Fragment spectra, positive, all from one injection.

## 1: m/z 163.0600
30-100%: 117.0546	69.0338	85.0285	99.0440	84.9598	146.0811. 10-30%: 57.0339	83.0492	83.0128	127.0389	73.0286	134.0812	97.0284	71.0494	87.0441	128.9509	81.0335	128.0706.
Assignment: Ion formula C6H11O5+; adduct and structure open. Confidence 1.00. Retention time: 0.3 min.
Peak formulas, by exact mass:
57.0339 C3H5O+ loss of C3H6O4
69.0338 C4H5O+ loss of C2H6O4
71.0494 C4H7O+ loss of C2H4O4
73.0286 C3H5O2+ loss of C3H6O3
81.0335 C5H5O+ loss of CH6O4
83.0128 C4H3O2+ loss of C2H8O3
83.0492 C5H7O+ loss of CH4O4
85.0285 C4H5O2+ loss of C2H6O3
87.0441 C4H7O2+ loss of C2H4O3
97.0284 C5H5O2+ loss of CH6O3
99.0440 C5H7O2+ loss of CH2O2 + H2O
117.0546 C5H9O3+ loss of CH2O2
127.0389 C6H7O3+ loss of 2 H2O

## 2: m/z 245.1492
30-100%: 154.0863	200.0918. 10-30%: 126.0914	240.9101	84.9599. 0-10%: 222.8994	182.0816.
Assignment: Ion formula C11H21N2O4+; adduct and structure open. Confidence 0.99. Retention time: 0.6 min.
Peak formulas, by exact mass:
126.0914 C7H12NO+ loss of C4H9NO3
154.0863 C8H12NO2+ loss of C3H9NO2
182.0816 C9H12NO3+ loss of C2H9NO
200.0918 C9H14NO4+ loss of C2H7N

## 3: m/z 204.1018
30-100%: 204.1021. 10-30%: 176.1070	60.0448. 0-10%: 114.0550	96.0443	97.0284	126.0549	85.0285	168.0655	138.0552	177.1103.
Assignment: Ion formula C12H14NO2+; adduct and structure open. Confidence 0.99. Retention time: 0.9 min.
Peak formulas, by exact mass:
60.0448 C2H6NO+ loss of C10H8O
85.0285 C4H5O2+ loss of C8H9N
96.0443 C5H6NO+ loss of C7H8O
97.0284 C5H5O2+ loss of C7H9N
114.0550 C5H8NO2+ loss of C7H6
126.0549 C6H8NO2+ loss of C6H6
138.0552 C7H8NO2+ loss of C5H6
176.1070 C11H14NO+ loss of CO
204.1021 precursor

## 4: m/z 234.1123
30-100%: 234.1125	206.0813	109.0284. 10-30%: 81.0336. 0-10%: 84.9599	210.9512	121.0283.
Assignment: Ion formula probably C13H16NO3+. Confidence 0.61. Retention time: 1.2 min.
Peak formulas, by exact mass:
81.0336 C5H5O+ loss of C8H11NO2
109.0284 C6H5O2+ loss of C7H11NO
121.0283 C7H5O2+ loss of C6H11NO
206.0813 C11H12NO3+ loss of C2H4
234.1125 precursor

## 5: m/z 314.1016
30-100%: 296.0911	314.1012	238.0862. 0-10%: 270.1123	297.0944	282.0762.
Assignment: C17H16NO5+; most likely C17H15NO5 as [M+H]+. No structure assigned. Confidence 0.93. Retention time: 1.5 min.
Peak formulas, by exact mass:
238.0862 C15H12NO2+ loss of C2H4O3
270.1123 C16H16NO3+ loss of CO2
282.0762 C16H12NO4+ loss of CH4O
296.0911 C17H14NO4+ loss of H2O
314.1012 precursor

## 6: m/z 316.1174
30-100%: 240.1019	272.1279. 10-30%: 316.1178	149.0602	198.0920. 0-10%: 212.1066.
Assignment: Ion formula probably C17H18NO5+. Confidence 0.52. Retention time: 1.7 min.
Peak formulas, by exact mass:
149.0602 C9H9O2+ loss of C8H9NO3
198.0920 C13H12NO+ loss of C4H6O4
212.1066 C14H14NO+ loss of C3H4O4
240.1019 C15H14NO2+ loss of C2H4O3
272.1279 C16H18NO3+ loss of CO2
316.1178 precursor

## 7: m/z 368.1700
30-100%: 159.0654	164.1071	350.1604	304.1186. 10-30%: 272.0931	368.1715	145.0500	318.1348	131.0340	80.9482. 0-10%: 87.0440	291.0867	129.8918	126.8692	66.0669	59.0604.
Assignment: C18H26NO7+; most likely C18H25NO7 as [M+H]+. No structure assigned. Confidence 0.85. Retention time: 1.8 min.
Peak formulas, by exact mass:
87.0440 C4H7O2+
131.0340 C5H7O4+
145.0500 C6H9O4+
159.0654 C7H11O4+
164.1071 C10H14NO+
272.0931 C15H14NO4+ loss of C3H12O3
291.0867 C15H15O6+ loss of C3H11NO
304.1186 C16H18NO5+ loss of C2H8O2
318.1348 C17H20NO5+ loss of CH6O2
350.1604 C18H24NO6+ loss of H2O
368.1715 precursor

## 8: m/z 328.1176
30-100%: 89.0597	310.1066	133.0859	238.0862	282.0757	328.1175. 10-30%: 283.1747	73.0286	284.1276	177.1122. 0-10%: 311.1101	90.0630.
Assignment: C18H18NO5+; most likely C18H17NO5 as [M+H]+. No structure assigned. Confidence 0.77. Retention time: 1.8 min.
Peak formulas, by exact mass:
73.0286 C3H5O2+
238.0862 C15H12NO2+ loss of C3H6O3
282.0757 C16H12NO4+ loss of C2H6O
284.1276 C17H18NO3+ loss of CO2
310.1066 C18H16NO4+ loss of H2O
328.1175 precursor

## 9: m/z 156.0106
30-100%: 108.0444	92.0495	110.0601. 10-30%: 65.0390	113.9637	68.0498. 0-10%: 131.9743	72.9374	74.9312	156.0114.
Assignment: [M+H-H2O]+ of C6H7NO3S: Sulfanilic acid, Nc1ccc(S(=O)(=O)O)cc1. Confidence 0.97. Retention time: 1.9 min.
Candidates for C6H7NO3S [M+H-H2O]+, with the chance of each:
Sulfanilic acid, Nc1ccc(S(=O)(=O)O)cc1, p=97%
something else, p=3%
Peak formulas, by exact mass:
65.0390 C5H5+ loss of CHNO2S
68.0498 C4H6N+ loss of C2O2S
92.0495 C6H6N+ from *c1ccc(N)cc1
108.0444 C6H6NO+ loss of OS
113.9637 C3NO2S+ loss of C3H6
156.0114 precursor

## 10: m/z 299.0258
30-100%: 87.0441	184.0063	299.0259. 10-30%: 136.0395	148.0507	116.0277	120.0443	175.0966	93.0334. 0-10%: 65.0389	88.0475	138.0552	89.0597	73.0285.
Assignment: C10H11N4O3S2+; most likely C10H10N4O3S2 as [M+H]+. No structure assigned. Confidence 0.95. Retention time: 2.1 min.
Candidates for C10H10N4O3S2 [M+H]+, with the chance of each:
Cc1nnc(NS(=O)(=O)c2ccc(NC=O)cc2)s1 (in silico), p=16%
CN(c1nncs1)S(=O)(=O)c1ccc(NC=O)cc1 (in silico), p=4%
something else, p=80%
Peak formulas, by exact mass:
65.0389 C5H5+
73.0285 C3H5O2+
87.0441 C4H7O2+
93.0334 C6H5O+
116.0277 C3H6N3S+ loss of C7H5NO3S
120.0443 C7H6NO+ loss of C3H5N3O2S2
136.0395 C7H6NO2+ loss of C3H5N3OS2
138.0552 C7H8NO2+ loss of C3H3N3OS2
148.0507 C7H6N3O+ loss of C3H5NO2S2
184.0063 C7H6NO3S+ loss of C3H5N3S
299.0259 precursor

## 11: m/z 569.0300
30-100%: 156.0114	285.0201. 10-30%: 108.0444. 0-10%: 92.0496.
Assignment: Ion formula C20H19Cl2N8O4S2+; adduct and structure open. Confidence 1.00. Retention time: 2.2 min.
Peak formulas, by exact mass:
92.0496 C6H6N+
108.0444 C6H6NO+

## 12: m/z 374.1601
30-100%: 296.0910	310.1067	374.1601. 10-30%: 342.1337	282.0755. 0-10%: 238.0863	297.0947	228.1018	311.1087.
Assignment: C20H24NO6+; most likely C20H23NO6 as [M+H]+. No structure assigned. Confidence 0.95. Retention time: 2.2 min.
Peak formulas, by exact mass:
228.1018 C14H14NO2+ loss of C6H10O4
238.0863 C15H12NO2+ loss of C5H12O4
296.0910 C17H14NO4+ loss of C3H10O2
310.1067 C18H16NO4+ loss of C2H8O2
342.1337 C19H20NO5+ loss of CH4O
374.1601 precursor

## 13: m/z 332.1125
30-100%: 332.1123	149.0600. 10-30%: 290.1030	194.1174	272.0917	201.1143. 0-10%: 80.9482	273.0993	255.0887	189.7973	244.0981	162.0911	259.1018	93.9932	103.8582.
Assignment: Ion formula probably C17H18NO6+. Confidence 0.61. Retention time: 2.4 min.
Peak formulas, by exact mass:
93.9932 C4NO2+
149.0600 C9H9O2+ loss of C8H9NO4
162.0911 C10H12NO+ loss of C7H6O5
201.1143 C13H15NO+•
244.0981 C14H14NO3+ loss of C3H4O3
255.0887 C15H13NO3+•
272.0917 C15H14NO4+ loss of C2H4O2
273.0993 C15H15NO4+•
290.1030 C15H16NO5+ loss of C2H2O
332.1123 precursor

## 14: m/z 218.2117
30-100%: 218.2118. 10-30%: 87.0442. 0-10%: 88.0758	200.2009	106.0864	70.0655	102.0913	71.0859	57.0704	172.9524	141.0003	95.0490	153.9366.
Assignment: Ion formula C12H28NO2+; adduct and structure open. Confidence 1.00. Retention time: 2.4 min.
Peak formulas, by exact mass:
57.0704 C4H9+ loss of C8H19NO2
71.0859 C5H11+ loss of C7H17NO2
87.0442 C4H7O2+ loss of C8H21N
200.2009 C12H26NO+ loss of H2O
218.2118 precursor

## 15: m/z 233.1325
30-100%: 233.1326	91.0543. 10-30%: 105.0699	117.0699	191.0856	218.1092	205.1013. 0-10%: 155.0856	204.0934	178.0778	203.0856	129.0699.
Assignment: Ion formula C18H17+; adduct and structure open. Confidence 1.00. Retention time: 3.0 min.
Peak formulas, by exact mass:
91.0543 C7H7+ loss of C11H10
105.0699 C8H9+ loss of C10H8
117.0699 C9H9+ loss of C9H8
129.0699 C10H9+ loss of C8H8
155.0856 C12H11+ loss of C6H6
191.0856 C15H11+ loss of C3H6
203.0856 C16H11+ loss of C2H6
204.0934 C16H12+•
205.1013 C16H13+ loss of C2H4
218.1092 C17H14+•
233.1326 precursor

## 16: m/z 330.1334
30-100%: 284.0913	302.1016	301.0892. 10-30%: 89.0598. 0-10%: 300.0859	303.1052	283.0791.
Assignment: C18H20NO5+; most likely C18H19NO5 as [M+H]+. No structure assigned. Confidence 0.93. Retention time: 3.1 min.
Peak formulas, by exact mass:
284.0913 C16H14NO4+ loss of C2H6O
300.0859 C16H14NO5+ loss of C2H6
302.1016 C16H16NO5+ loss of C2H4

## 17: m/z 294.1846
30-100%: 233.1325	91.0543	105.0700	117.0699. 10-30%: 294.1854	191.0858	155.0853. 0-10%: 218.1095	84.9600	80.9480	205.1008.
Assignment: Ion formula C20H24NO+; adduct and structure open. Class: Dibenzocycloheptenes. Confidence 1.00. Retention time: 3.1 min.
Peak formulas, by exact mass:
91.0543 C7H7+
105.0700 C8H9+ loss of C12H15NO
117.0699 C9H9+ loss of C11H15NO
155.0853 C12H11+ loss of C8H13NO
191.0858 C15H11+ loss of C5H13NO
205.1008 C16H13+ loss of C4H11NO
233.1325 C18H17+ loss of C2H7NO
294.1854 precursor

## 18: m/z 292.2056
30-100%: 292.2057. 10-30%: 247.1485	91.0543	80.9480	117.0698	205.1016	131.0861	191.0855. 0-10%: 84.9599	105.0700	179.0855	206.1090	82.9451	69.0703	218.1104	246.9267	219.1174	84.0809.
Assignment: C21H26N+; most likely C21H25N as [M+H]+. No structure assigned. Confidence 0.97. Retention time: 3.2 min.
Candidates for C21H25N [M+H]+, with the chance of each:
Melitracen, CN(C)CCC=C1c2ccccc2C(C)(C)c2ccccc21, p=30%
CN(C)CCCC12CCC(c3ccccc31)c1ccccc12, p=9%
CC1Cc2ccccc2C(=CCCN(C)C)c2ccccc21, p=7%
CNCCCCC12CCC(c3ccccc31)c1ccccc12 (in silico), p=4%
something else, p=50%
Peak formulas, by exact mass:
69.0703 C5H9+
84.0809 C5H10N+
91.0543 C7H7+
105.0700 C8H9+ loss of C13H17N
117.0698 C9H9+ loss of C12H17N
131.0861 C10H11+ loss of C11H15N
179.0855 C14H11+ loss of C7H15N
191.0855 C15H11+ loss of C6H15N
205.1016 C16H13+ loss of C5H13N
206.1090 C16H14+•
219.1174 C17H15+ loss of C4H11N
247.1485 C19H19+ loss of C2H7N
292.2057 precursor

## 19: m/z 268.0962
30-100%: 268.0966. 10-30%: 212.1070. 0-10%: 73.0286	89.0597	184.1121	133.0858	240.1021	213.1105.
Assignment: Ion formula C16H14NO3+; adduct and structure open. Confidence 0.94. Retention time: 3.5 min.
Candidates, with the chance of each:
Coumarin 343, O=C(O)c1cc2cc3c4c(c2oc1=O)CCCN4CCC3 as [M+H-H2O]+, p=30%
Cc1cc(=O)oc2c1c(=O)n1c3c(cccc23)CCC1 as [M+H]+, p=10%
Cc1cc2oc(=O)ccc2c2c3c([nH]c12)C(=O)CCC3 as [M+H]+, p=8%
something else, p=52%
Peak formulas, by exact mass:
73.0286 C3H5O2+ loss of C13H9NO
184.1121 C13H14N+ loss of C3O3
212.1070 C14H14NO+ loss of C2O2
240.1021 C15H14NO2+ loss of CO
268.0966 precursor

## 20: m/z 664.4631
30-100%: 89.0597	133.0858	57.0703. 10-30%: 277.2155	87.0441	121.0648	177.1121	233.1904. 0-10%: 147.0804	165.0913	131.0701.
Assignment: C34H66NO11+; most likely C34H62O11 as [M+NH4]+. No structure assigned. Confidence 0.98. Retention time: 4.5 min.
Candidates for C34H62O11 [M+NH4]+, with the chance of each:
Oxtoxynol-10, CC(C)(C)CC(C)(C)c1ccc(OCCOCCOCCOCCOCCOCCOCCOCCOCCOCCO)cc1, p=48%
CCCCCCCCc1ccc(OCCOCCOCCOCCOCCOCCOCCOCCOCCOCCO)cc1, p=10%
something else, p=42%
Peak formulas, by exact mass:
57.0703 C4H9+
87.0441 C4H7O2+
89.0597 C4H9O2+
121.0648 C8H9O+
131.0701 C6H11O3+
147.0804 C10H11O+
165.0913 C10H13O2+
177.1121 C8H17O4+
233.1904 C16H25O+
277.2155 C18H29O2+

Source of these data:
Acquired on: Q Exactive
Study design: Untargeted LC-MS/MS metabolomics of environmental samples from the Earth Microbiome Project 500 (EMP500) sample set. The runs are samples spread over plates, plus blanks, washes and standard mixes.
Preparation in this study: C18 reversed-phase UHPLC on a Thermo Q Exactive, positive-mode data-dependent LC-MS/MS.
Material: standard mix
Run type: standard
Method: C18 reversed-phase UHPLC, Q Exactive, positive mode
Title: EMP 500 Metabolomics
Keywords: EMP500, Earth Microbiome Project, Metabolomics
